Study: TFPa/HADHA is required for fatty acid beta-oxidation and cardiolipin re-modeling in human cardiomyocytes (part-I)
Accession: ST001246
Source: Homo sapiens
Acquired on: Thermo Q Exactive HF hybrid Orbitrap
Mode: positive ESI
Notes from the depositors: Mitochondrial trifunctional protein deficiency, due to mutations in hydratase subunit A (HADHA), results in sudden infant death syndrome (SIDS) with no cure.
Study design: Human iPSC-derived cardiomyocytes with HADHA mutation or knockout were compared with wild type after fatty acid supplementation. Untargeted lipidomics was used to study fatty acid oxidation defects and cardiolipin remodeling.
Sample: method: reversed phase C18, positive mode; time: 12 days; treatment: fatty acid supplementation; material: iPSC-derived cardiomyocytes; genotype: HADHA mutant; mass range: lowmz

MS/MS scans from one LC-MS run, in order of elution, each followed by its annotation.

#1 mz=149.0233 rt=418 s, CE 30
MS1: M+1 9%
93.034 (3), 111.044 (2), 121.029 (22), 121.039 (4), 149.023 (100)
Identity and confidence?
Composition C8H5O3+; not identified further.
Assigned peaks: 93.034: C6H5O+; 121.029: C7H5O2+; 149.023: C8H5O3+ precursor

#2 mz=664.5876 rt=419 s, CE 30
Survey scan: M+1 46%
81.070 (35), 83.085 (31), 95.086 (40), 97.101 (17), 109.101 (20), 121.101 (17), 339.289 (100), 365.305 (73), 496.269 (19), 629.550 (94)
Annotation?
Level 3: DG 18:1_20:2 | C41H74O5 | [M+NH4]+.
Assigned peaks: 81.070: C6H9+; 83.085: C6H11+; 95.086: C7H11+; 97.101: C7H13+; 109.101: C8H13+; 121.101: C9H13+; 339.289: C21H39O3+; 365.305: C23H41O3+; 629.550: C41H73O4+

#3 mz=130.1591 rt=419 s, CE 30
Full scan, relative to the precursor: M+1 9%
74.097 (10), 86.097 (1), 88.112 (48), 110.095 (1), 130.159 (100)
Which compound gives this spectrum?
Composition C8H20N+; not identified further.
Assigned peaks: 74.097: C4H12N+; 88.112: C5H14N+; 130.159: C8H20N+ precursor

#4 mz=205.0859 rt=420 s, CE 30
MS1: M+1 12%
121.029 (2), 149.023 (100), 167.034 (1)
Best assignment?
Composition C12H13O3+; not identified further. Possibly formed in the source.
Assigned peaks: 149.023: C8H5O3+

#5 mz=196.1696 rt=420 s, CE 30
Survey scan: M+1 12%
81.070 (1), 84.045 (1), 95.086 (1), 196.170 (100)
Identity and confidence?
Composition C12H22NO+; not identified further.
Assigned peaks: 81.070: C6H9+; 84.045: C4H6NO+; 95.086: C7H11+; 196.170: C12H22NO+ precursor

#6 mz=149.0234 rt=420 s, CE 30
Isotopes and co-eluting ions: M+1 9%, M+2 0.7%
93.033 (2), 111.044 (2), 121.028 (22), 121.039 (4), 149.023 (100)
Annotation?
Composition C8H5O3+; not identified further.
Assigned peaks: 93.033: C6H5O+; 121.028: C7H5O2+; 149.023: C8H5O3+ precursor

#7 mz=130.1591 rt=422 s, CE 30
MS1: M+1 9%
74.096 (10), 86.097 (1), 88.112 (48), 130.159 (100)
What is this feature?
Composition C8H20N+; not identified further. Likely class: Organonitrogen compounds.
Assigned peaks: 74.096: C4H12N+; 88.112: C5H14N+; 130.159: C8H20N+ precursor

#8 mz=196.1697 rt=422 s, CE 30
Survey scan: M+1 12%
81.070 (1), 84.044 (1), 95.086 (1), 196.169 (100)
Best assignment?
Composition C12H22NO+; not identified further.
Assigned peaks: 81.070: C6H9+; 84.044: C4H6NO+; 95.086: C7H11+; 196.169: C12H22NO+ precursor

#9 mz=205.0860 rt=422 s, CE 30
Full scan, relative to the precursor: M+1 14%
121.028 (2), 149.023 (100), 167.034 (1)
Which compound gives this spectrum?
Composition C12H13O3+; not identified further. Possibly formed in the source.
Assigned peaks: 149.023: C8H5O3+

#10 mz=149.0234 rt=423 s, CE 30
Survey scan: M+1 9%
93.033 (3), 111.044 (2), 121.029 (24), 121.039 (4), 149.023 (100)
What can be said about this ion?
Composition C8H5O3+; not identified further.
Assigned peaks: 93.033: C6H5O+; 121.029: C7H5O2+; 149.023: C8H5O3+ precursor

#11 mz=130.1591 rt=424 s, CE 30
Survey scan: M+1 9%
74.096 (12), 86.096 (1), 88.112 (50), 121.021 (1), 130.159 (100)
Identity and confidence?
Composition C8H20N+; not identified further. Likely class: Organonitrogen compounds.
Assigned peaks: 74.096: C4H12N+; 88.112: C5H14N+; 130.159: C8H20N+ precursor

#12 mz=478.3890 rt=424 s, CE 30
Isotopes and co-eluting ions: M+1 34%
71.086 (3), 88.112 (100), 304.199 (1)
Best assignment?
Composition C29H52NO4+; not identified further. Likely class: Steroids and steroid derivatives.
Assigned peaks: 88.112: C5H14N+

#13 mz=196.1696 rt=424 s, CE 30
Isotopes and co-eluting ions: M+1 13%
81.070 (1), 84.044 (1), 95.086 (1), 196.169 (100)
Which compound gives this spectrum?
Composition C12H22NO+; not identified further.
Assigned peaks: 81.070: C6H9+; 84.044: C4H6NO+; 95.086: C7H11+; 196.169: C12H22NO+ precursor

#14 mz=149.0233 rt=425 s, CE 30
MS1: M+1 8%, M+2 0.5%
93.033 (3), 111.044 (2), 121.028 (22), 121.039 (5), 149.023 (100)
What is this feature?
Composition C8H5O3+; not identified further.
Assigned peaks: 93.033: C6H5O+; 121.028: C7H5O2+; 149.023: C8H5O3+ precursor

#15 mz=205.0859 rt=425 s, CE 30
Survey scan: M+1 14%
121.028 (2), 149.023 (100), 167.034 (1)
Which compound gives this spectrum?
Composition C12H13O3+; not identified further. Possibly formed in the source.
Assigned peaks: 149.023: C8H5O3+

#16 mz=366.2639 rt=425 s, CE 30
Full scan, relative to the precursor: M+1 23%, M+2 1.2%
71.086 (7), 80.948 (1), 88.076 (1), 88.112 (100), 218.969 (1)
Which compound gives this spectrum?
Tentative composition C21H36NO4+.
Assigned peaks: 71.086: C5H11+; 88.112: C5H14N+

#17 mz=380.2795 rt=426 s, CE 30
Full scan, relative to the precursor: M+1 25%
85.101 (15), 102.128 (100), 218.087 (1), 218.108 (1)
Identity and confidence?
Composition C22H38NO4+; not identified further.
Assigned peaks: 85.101: C6H13+; 102.128: C6H16N+

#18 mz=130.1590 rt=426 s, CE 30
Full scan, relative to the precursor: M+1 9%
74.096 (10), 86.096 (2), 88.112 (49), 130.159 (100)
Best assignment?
Composition C8H20N+; not identified further. Likely class: Organonitrogen compounds.
Assigned peaks: 74.096: C4H12N+; 86.096: C5H12N+; 88.112: C5H14N+; 130.159: C8H20N+ precursor

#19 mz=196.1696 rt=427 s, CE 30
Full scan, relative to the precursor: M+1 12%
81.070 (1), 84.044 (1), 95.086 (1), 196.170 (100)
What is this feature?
Composition C12H22NO+; not identified further.
Assigned peaks: 81.070: C6H9+; 84.044: C4H6NO+; 95.086: C7H11+; 196.170: C12H22NO+ precursor

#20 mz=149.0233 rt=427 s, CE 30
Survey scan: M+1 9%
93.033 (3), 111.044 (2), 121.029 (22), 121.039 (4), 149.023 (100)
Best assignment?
Composition C8H5O3+; not identified further.
Assigned peaks: 93.033: C6H5O+; 121.029: C7H5O2+; 149.023: C8H5O3+ precursor
